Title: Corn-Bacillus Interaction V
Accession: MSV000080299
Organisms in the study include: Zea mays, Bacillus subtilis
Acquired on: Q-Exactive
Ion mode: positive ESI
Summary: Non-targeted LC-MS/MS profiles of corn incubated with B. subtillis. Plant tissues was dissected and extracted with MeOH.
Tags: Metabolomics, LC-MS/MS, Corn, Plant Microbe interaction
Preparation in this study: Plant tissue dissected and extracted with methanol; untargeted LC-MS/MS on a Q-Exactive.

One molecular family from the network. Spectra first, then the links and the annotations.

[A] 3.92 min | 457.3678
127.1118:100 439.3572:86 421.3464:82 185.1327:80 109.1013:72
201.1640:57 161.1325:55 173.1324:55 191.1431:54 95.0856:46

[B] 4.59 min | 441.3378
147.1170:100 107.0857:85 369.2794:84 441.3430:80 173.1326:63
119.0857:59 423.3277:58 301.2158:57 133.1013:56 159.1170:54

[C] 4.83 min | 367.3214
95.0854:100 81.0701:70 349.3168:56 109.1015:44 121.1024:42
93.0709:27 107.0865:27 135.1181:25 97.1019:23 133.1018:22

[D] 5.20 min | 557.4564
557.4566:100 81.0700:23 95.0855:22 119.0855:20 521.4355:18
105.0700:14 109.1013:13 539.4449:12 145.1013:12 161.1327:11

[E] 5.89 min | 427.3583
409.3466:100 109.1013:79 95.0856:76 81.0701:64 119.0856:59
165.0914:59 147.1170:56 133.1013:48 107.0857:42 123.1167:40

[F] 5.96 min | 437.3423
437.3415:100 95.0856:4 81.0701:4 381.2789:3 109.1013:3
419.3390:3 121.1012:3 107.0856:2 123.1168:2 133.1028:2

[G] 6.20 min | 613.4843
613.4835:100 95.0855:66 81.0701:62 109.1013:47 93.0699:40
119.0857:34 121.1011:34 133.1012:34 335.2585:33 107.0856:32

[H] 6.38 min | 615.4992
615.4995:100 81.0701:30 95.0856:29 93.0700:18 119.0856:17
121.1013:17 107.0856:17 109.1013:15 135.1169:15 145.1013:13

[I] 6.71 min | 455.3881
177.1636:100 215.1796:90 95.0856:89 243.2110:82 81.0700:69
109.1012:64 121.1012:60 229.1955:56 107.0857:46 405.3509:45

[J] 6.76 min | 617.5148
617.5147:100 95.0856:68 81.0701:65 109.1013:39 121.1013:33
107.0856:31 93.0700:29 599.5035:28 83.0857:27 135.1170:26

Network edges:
G to H: +2.0150, +H2
H to J: +2.0156, +H2
D to H: +58.0428, +C3H6O
E to H: +188.1409, +C10H20O3
F to H: +178.1569, +C9H22O3
I to H: +160.1111, +C8H16O3
C to J: +250.1934, +C16H26O2
A to D: +100.0886, +C6H12O
B to D: +116.1187, +C7H16O

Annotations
G: C39H65O5+; most likely C39H64O5 as [M+H]+. No structure assigned. Class: Glycerolipids. Confidence 0.95.
H: The ion is C39H67O5+. Class: Glycerolipids.
J: Tentative composition C39H69O5+.
D: Tentative composition C36H61O4+.
E: The ion is C29H47O2+. Class: Steroids and steroid derivatives.
F: The ion is C30H45O2+. Confidence 0.99.
I: The ion is C31H51O2+. Class: Prenol lipids.
C: The ion is C23H43O3+.
A: The ion is C30H49O3+.
B: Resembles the [M+H]+ spectrum of 9-acetyl-17-hydroxy-10,14-dimethyl-20-oxahexacyclo[11.9.0.0<2,10>.0<4,9>.0<14, 19>.0<19,21>]docosane (CC(=O)C12CCCCC1CC1C3CC4OC45CC(O)CCC5(C)C3CCC12C, m/z 387.2894); the precursor differs by +C4H6. (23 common, 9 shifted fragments) Ion C29H45O3+, neutral C29H44O3. The formula is firmer than the structure.
